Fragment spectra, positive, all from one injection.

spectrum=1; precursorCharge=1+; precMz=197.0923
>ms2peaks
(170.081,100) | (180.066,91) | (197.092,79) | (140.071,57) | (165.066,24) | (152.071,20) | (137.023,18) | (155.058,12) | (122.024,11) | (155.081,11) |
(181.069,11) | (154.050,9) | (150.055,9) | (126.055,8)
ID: Ion C9H13N2O3+, likely [M+H]+ of C9H12N2O3; structure open. It comes off at 0.5 min.
Peak assignments: 197.092 C9H13N2O3+ (precursor); 180.066 C9H10NO3+ loss of NH3; 170.081 C8H12NO3+ loss of HCN; 165.066 C8H9N2O2+ loss of CH4O; 155.081 C7H11N2O2+ loss of C2H2O; 155.058 C7H9NO3+•; 154.050 C7H8NO3+ loss of C2H5N; 152.071 C8H10NO2+ loss of CH3NO; 150.055 C8H8NO2+ loss of CH5NO; 140.071 C7H10NO2+ loss of C2H3NO; 137.023 C7H5O3+ loss of C2H8N2; 126.055 C6H8NO2+ loss of C3H5NO; 122.024 C6H4NO2+ loss of C3H9NO

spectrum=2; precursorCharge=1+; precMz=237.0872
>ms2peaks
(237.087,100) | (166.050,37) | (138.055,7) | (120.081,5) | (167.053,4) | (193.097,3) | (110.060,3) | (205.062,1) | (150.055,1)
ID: Ion C11H13N2O4+, likely [M+H]+ of C11H12N2O4; structure open. It comes off at 0.6 min.
Peak assignments: 237.087 C11H13N2O4+ (precursor); 193.097 C10H13N2O2+ loss of CO2; 166.050 C8H8NO3+ loss of C3H5NO; 138.055 C7H8NO2+ loss of C4H5NO2; 120.081 C8H10N+ loss of C3H3NO4; 110.060 C6H8NO+ loss of C5H5NO3

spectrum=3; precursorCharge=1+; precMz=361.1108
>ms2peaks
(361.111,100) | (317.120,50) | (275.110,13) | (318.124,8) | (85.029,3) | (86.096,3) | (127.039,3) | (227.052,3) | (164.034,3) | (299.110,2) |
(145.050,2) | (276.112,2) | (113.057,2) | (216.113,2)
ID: Ion C13H22NaO10+, likely [M+Na]+ of C13H22O10; structure open. It comes off at 0.7 min.
Peak assignments: 361.111 C13H22NaO10+ (precursor); 317.120 C12H22NaO8+ loss of CO2; 299.110 C12H20NaO7+ loss of CH2O3; 275.110 C10H20NaO7+ loss of C3H2O3; 227.052 C8H12NaO6+ loss of C5H10O4; 145.050 C6H9O4+; 127.039 C6H7O3+; 85.029 C4H5O2+

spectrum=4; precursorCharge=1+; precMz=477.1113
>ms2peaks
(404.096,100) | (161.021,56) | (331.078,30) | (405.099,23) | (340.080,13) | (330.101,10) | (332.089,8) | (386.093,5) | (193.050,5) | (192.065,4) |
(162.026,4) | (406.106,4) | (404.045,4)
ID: Not annotated. It comes off at 0.8 min.

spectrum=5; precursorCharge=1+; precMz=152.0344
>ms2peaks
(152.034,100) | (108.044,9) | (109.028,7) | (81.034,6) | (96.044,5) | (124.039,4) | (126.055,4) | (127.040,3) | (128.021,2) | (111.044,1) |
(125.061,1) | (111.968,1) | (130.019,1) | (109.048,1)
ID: Composition C7H6NO3+; not identified further. It comes off at 0.9 min.
Peak assignments: 152.034 C7H6NO3+ (precursor); 124.039 C6H6NO2+ loss of CO; 109.028 C6H5O2+ loss of HNCO; 108.044 C6H6NO+ loss of CO2; 96.044 C5H6NO+ loss of C2O2; 81.034 C5H5O+ loss of C2HNO2

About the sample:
Sample origin: Zea mays with Bacillus subtilis
MS platform: Q-Exactive
Preparation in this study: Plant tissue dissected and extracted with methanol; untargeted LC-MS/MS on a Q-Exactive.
Extract: methanol
Treatment: Bacillus subtilis inoculation
Material: corn plant tissue
Dataset: Corn-Bacillus Interaction V
